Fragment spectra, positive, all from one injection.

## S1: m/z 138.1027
m/z: 95.0625 | relInt: 2.0
m/z: 97.0737 | relInt: 2.6
m/z: 121.0414 | relInt: 2.8
m/z: 121.0755 | relInt: 4.9 | annotation: C7H9N2+ (loss of NH3)
m/z: 122.0836 | relInt: 3.8 | annotation: C7H10N2+•
m/z: 123.0797 | relInt: 2.0 | annotation: C6H9N3+•
m/z: 138.1026 | relInt: 100.0 | annotation: C7H12N3+ (precursor)
-> Ion formula C7H12N3+; adduct and structure open. Elutes at 14.6 min.

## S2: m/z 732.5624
m/z: 262.2527 | relInt: 24.1 | annotation: C18H32N+
m/z: 280.2651 | relInt: 31.0 | annotation: C18H34NO+
m/z: 298.2757 | relInt: 13.1 | annotation: C18H36NO2+
m/z: 534.4896 | relInt: 11.3 | annotation: C34H64NO3+ (loss of C6H14O7)
m/z: 552.5004 | relInt: 69.1 | annotation: C34H66NO4+ (loss of C6H12O6)
m/z: 553.5051 | relInt: 18.1
m/z: 570.5099 | relInt: 100.0 | annotation: C34H68NO5+ (loss of C6H10O5)
m/z: 571.5120 | relInt: 34.6
m/z: 572.5204 | relInt: 8.8
m/z: 732.5679 | relInt: 6.5 | annotation: C40H78NO10+ (precursor)
-> Likely formula C40H77NO10 ([M+H]+, ion C40H78NO10+). Elutes at 11.2 min.

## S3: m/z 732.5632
m/z: 250.2552 | relInt: 8.1
m/z: 262.2534 | relInt: 24.9 | annotation: C18H32N+
m/z: 263.2403 | relInt: 6.2
m/z: 280.2646 | relInt: 26.2 | annotation: C18H34NO+
m/z: 298.2746 | relInt: 12.1 | annotation: C18H36NO2+
m/z: 552.4985 | relInt: 37.1 | annotation: C34H66NO4+ (loss of C6H12O6)
m/z: 553.5059 | relInt: 15.0
m/z: 570.5103 | relInt: 100.0 | annotation: C34H68NO5+ (loss of C6H10O5)
m/z: 571.5135 | relInt: 36.6
m/z: 732.5591 | relInt: 6.4 | annotation: C40H78NO10+ (precursor)
-> Likely formula C40H77NO10 ([M+H]+, ion C40H78NO10+). Class: Sphingolipids. Elutes at 11.2 min.

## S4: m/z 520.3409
m/z: 87.0999 | relInt: 1.2
m/z: 104.1074 | relInt: 16.2 | annotation: C5H14NO+
m/z: 125.0015 | relInt: 4.8
m/z: 184.0743 | relInt: 49.4 | annotation: C5H15NO4P+
m/z: 185.0754 | relInt: 2.9
m/z: 258.1087 | relInt: 3.8
m/z: 502.3296 | relInt: 5.6 | annotation: C26H49NO6P+ (loss of H2O)
m/z: 507.4952 | relInt: 1.6
m/z: 508.0110 | relInt: 1.6
m/z: 520.3408 | relInt: 100.0 | annotation: C26H51NO7P+ (precursor)
-> lysophosphatidylcholine; LPC 18:2; C26H50NO7P; [M+H]+. Double-bond position and branching are not determined. Elutes at 7.0 min.

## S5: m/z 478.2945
m/z: 87.0578 | relInt: 5.7
m/z: 99.9896 | relInt: 6.5
m/z: 306.9319 | relInt: 5.8
m/z: 337.1324 | relInt: 6.3
m/z: 337.2749 | relInt: 100.0 | annotation: C21H37O3+ (loss of C2H8NO4P)
m/z: 338.2755 | relInt: 8.6
m/z: 339.2773 | relInt: 10.6
m/z: 356.9337 | relInt: 8.1
m/z: 455.1700 | relInt: 5.7
m/z: 478.2885 | relInt: 18.3 | annotation: C23H45NO7P+ (precursor)
-> LPE 18:2, C23H44NO7P, [M+H]+; lysophosphatidylethanolamine by its class-specific fragments. Elutes at 6.8 min.

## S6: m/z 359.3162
m/z: 85.1017 | relInt: 13.5 | annotation: C6H13+
m/z: 95.0865 | relInt: 24.4 | annotation: C7H11+
m/z: 97.1018 | relInt: 19.8 | annotation: C7H13+
m/z: 109.1006 | relInt: 16.1 | annotation: C8H13+
m/z: 137.1330 | relInt: 11.5 | annotation: C10H17+
m/z: 267.2687 | relInt: 83.3 | annotation: C18H35O+ (loss of C3H8O3)
m/z: 268.2682 | relInt: 14.9
m/z: 285.2836 | relInt: 8.3
m/z: 341.3053 | relInt: 100.0 | annotation: C21H41O3+ (loss of H2O)
m/z: 342.3079 | relInt: 11.7
-> Level 3: C21H42O4 | [M+H]+ | MG 18:0 or isomer. The spectrum gives chain length, not branching or attachment site. Elutes at 10.4 min.

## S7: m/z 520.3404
m/z: 86.0976 | relInt: 1.6
m/z: 104.1067 | relInt: 14.8 | annotation: C5H14NO+
m/z: 125.0011 | relInt: 3.0
m/z: 184.0747 | relInt: 48.7
m/z: 185.0777 | relInt: 2.6
m/z: 258.1119 | relInt: 2.2 | annotation: C15H16NO3+
m/z: 337.2709 | relInt: 1.7
m/z: 502.3288 | relInt: 2.7 | annotation: C26H49NO6P+ (loss of H2O)
m/z: 507.5006 | relInt: 2.6
m/z: 520.3406 | relInt: 100.0 | annotation: C26H51NO7P+ (precursor)
-> LPC 18:2, C26H50NO7P, [M+H]+; lysophosphatidylcholine by its class-specific fragments. Double-bond position and branching are not determined. Elutes at 7.0 min.

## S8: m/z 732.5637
m/z: 262.2535 | relInt: 8.2 | annotation: C18H32N+
m/z: 280.2643 | relInt: 13.2 | annotation: C18H34NO+
m/z: 298.2740 | relInt: 6.5 | annotation: C18H36NO2+
m/z: 534.4868 | relInt: 4.6 | annotation: C34H64NO3+ (loss of C6H14O7)
m/z: 552.4976 | relInt: 28.9 | annotation: C34H66NO4+ (loss of C6H12O6)
m/z: 553.5029 | relInt: 8.6
m/z: 570.5092 | relInt: 100.0 | annotation: C34H68NO5+ (loss of C6H10O5)
m/z: 571.5137 | relInt: 41.2
m/z: 572.5115 | relInt: 5.6
m/z: 732.5594 | relInt: 6.3 | annotation: C40H78NO10+ (precursor)
-> Likely formula C40H77NO10 ([M+H]+, ion C40H78NO10+). Elutes at 11.3 min.

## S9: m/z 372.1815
m/z: 81.0698 | relInt: 4.4 | annotation: C6H9+
m/z: 93.0711 | relInt: 4.4
m/z: 107.0842 | relInt: 4.4
m/z: 135.1169 | relInt: 21.3 | annotation: C10H15+
m/z: 147.0447 | relInt: 4.8 | annotation: C9H7O2+
m/z: 153.1277 | relInt: 35.1 | annotation: C10H17O+
m/z: 203.0341 | relInt: 100.0 | annotation: C11H7O4+ (loss of C10H19NO)
m/z: 204.0380 | relInt: 10.5
m/z: 215.0337 | relInt: 15.0 | annotation: C12H7O4+ (loss of C9H19NO)
m/z: 337.1443 | relInt: 5.9 | annotation: C21H21O4+ (loss of H2O + NH3)
-> Likely formula C21H22O5 ([M+NH4]+, ion C21H26NO5+). Class: Coumarins and derivatives. Elutes at 6.7 min.
Possible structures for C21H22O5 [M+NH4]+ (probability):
- 0.17 Epoxybergamottin, CC(=CCOc1c2ccoc2cc2oc(=O)ccc12)CCC1OC1(C)C
- 0.83 other

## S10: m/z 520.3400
m/z: 104.1068 | relInt: 10.7 | annotation: C5H14NO+
m/z: 136.1171 | relInt: 3.1
m/z: 173.0332 | relInt: 3.6
m/z: 184.0740 | relInt: 50.1 | annotation: C5H15NO4P+
m/z: 185.0056 | relInt: 3.4
m/z: 204.0797 | relInt: 3.9
m/z: 261.2360 | relInt: 4.1
m/z: 461.1353 | relInt: 3.2
m/z: 502.3288 | relInt: 4.3 | annotation: C26H49NO6P+ (loss of H2O)
m/z: 520.3419 | relInt: 100.0 | annotation: C26H51NO7P+ (precursor)
-> Level 3: LPC 18:2 | C26H50NO7P | [M+H]+. Double-bond position and branching are not determined. Elutes at 7.0 min.

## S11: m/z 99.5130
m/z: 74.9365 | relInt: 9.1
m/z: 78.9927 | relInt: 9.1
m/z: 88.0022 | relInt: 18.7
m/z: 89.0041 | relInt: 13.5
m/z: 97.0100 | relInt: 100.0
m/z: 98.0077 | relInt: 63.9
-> No annotation. Elutes at 11.3 min.

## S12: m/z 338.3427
m/z: 83.0858 | relInt: 7.3 | annotation: C6H11+
m/z: 95.0863 | relInt: 3.4 | annotation: C7H11+
m/z: 97.1017 | relInt: 4.7 | annotation: C7H13+
m/z: 111.1179 | relInt: 7.5 | annotation: C8H15+
m/z: 114.0917 | relInt: 3.7 | annotation: C6H12NO+
m/z: 135.1186 | relInt: 4.1
m/z: 303.3062 | relInt: 4.5 | annotation: C22H39+ (loss of H2O + NH3)
m/z: 321.3168 | relInt: 18.2 | annotation: C22H41O+ (loss of NH3)
m/z: 322.3194 | relInt: 4.0
m/z: 338.3423 | relInt: 100.0 | annotation: C22H44NO+ (precursor)
-> Likely formula C22H43NO ([M+H]+, ion C22H44NO+). Elutes at 11.4 min.

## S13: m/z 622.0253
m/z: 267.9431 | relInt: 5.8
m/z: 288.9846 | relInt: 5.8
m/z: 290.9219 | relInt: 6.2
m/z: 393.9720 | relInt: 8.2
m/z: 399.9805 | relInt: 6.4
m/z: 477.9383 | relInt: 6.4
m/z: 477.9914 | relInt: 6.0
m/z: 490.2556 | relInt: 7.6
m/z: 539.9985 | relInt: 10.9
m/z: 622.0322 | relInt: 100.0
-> No confident match or formula. Elutes at 7.6 min.

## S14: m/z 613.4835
m/z: 241.1930 | relInt: 3.6
m/z: 259.2086 | relInt: 4.0
m/z: 261.2205 | relInt: 5.4 | annotation: C18H29O+
m/z: 333.2435 | relInt: 4.2 | annotation: C21H33O3+
m/z: 335.2597 | relInt: 19.1 | annotation: C21H35O3+
m/z: 336.2657 | relInt: 5.3
m/z: 337.2757 | relInt: 4.4 | annotation: C21H37O3+
m/z: 595.4755 | relInt: 6.7 | annotation: C39H63O4+ (loss of H2O)
m/z: 596.4782 | relInt: 3.8 | annotation: C39H64O4+•
m/z: 613.4849 | relInt: 100.0 | annotation: C39H65O5+ (precursor)
-> Ion formula C39H65O5+; adduct and structure open. Elutes at 11.2 min.

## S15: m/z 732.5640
m/z: 262.2522 | relInt: 13.4 | annotation: C18H32N+
m/z: 280.2643 | relInt: 18.7 | annotation: C18H34NO+
m/z: 281.2683 | relInt: 4.2
m/z: 298.2750 | relInt: 9.7 | annotation: C18H36NO2+
m/z: 534.4875 | relInt: 6.9 | annotation: C34H64NO3+ (loss of C6H14O7)
m/z: 552.4998 | relInt: 41.7 | annotation: C34H66NO4+ (loss of C6H12O6)
m/z: 553.5010 | relInt: 13.8
m/z: 570.5092 | relInt: 100.0 | annotation: C34H68NO5+ (loss of C6H10O5)
m/z: 571.5131 | relInt: 34.3
m/z: 572.5129 | relInt: 5.0
-> Likely formula C40H77NO10 ([M+H]+, ion C40H78NO10+). Elutes at 11.3 min.

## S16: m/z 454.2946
m/z: 142.0266 | relInt: 11.2 | annotation: C2H9NO4P+
m/z: 236.0821 | relInt: 11.5
m/z: 313.2722 | relInt: 85.5
m/z: 339.3631 | relInt: 12.3
m/z: 367.1759 | relInt: 12.6
m/z: 390.2036 | relInt: 11.9
m/z: 436.2715 | relInt: 13.4
m/z: 436.2945 | relInt: 13.8
m/z: 448.0242 | relInt: 12.6
m/z: 454.2970 | relInt: 100.0 | annotation: C21H45NO7P+ (precursor)
-> lysophosphatidylethanolamine; LPE 16:0; C21H44NO7P; [M+H]+. Branching and the place of the chain on the backbone are not determined. Elutes at 7.2 min.

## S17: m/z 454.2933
m/z: 198.0522 | relInt: 4.5 | annotation: C5H13NO5P+
m/z: 214.9221 | relInt: 4.3
m/z: 216.0616 | relInt: 6.9
m/z: 282.2810 | relInt: 5.7
m/z: 313.2755 | relInt: 100.0 | annotation: C19H37O3+ (loss of C2H8NO4P)
m/z: 314.2787 | relInt: 14.6
m/z: 393.2410 | relInt: 8.5 | annotation: C19H38O6P+ (loss of C2H7NO)
m/z: 436.2840 | relInt: 32.4 | annotation: C21H43NO6P+ (loss of H2O)
m/z: 437.2910 | relInt: 5.6
m/z: 454.2930 | relInt: 83.3 | annotation: C21H45NO7P+ (precursor)
-> [M+H]+ of LPE 16:0, C21H44NO7P (rule-based lipid annotation). Elutes at 7.2 min.

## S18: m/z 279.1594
m/z: 138.1377 | relInt: 10.4
m/z: 144.0086 | relInt: 11.9
m/z: 149.0238 | relInt: 100.0 | annotation: C8H5O3+ (loss of C8H18O)
m/z: 150.0217 | relInt: 9.6
m/z: 167.1399 | relInt: 8.1
m/z: 175.9697 | relInt: 7.0
m/z: 177.1024 | relInt: 4.8
m/z: 206.0939 | relInt: 7.4
m/z: 277.1713 | relInt: 9.6
m/z: 277.2440 | relInt: 13.3
-> Likely formula C16H22O4 ([M+H]+, ion C16H23O4+). Class: Benzene and substituted derivatives. Elutes at 7.8 min.
Possible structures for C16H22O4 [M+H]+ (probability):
- 0.36 Dibutyl phthalate, CCCCOC(=O)c1ccccc1C(=O)OCCCC
- 0.04 Diisobutyl phthalate, CC(C)COC(=O)c1ccccc1C(=O)OCC(C)C
- 0.03 Octyl hydrogen phthalate, CCCCCCCCOC(=O)c1ccccc1C(=O)O
- 0.57 other

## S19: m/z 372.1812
m/z: 81.0714 | relInt: 3.9
m/z: 93.0693 | relInt: 3.3
m/z: 107.0868 | relInt: 5.5
m/z: 135.1176 | relInt: 19.9 | annotation: C10H15+
m/z: 147.0435 | relInt: 9.5 | annotation: C9H7O2+
m/z: 153.1284 | relInt: 41.8 | annotation: C10H17O+
m/z: 203.0345 | relInt: 100.0 | annotation: C11H7O4+ (loss of C10H19NO)
m/z: 204.0335 | relInt: 7.4
m/z: 215.0358 | relInt: 10.5
m/z: 216.0367 | relInt: 3.3
-> Likely formula C21H22O5 ([M+NH4]+, ion C21H26NO5+). Elutes at 6.7 min.
Possible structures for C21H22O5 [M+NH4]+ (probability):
- 0.17 Epoxybergamottin, CC(=CCOc1c2ccoc2cc2oc(=O)ccc12)CCC1OC1(C)C
- 0.83 other

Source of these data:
Species: Citrus sinensis
Mass spectrometer: maXis 4G
Preparation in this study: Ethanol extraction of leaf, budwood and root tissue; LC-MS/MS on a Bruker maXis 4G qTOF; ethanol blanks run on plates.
Disease rating: 2
Genotype: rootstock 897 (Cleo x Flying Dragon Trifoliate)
Extract: ethanol
Setting: orchard grove
Material: Budwood
Health: Survivor
Strain: Ruby Red scion
Study: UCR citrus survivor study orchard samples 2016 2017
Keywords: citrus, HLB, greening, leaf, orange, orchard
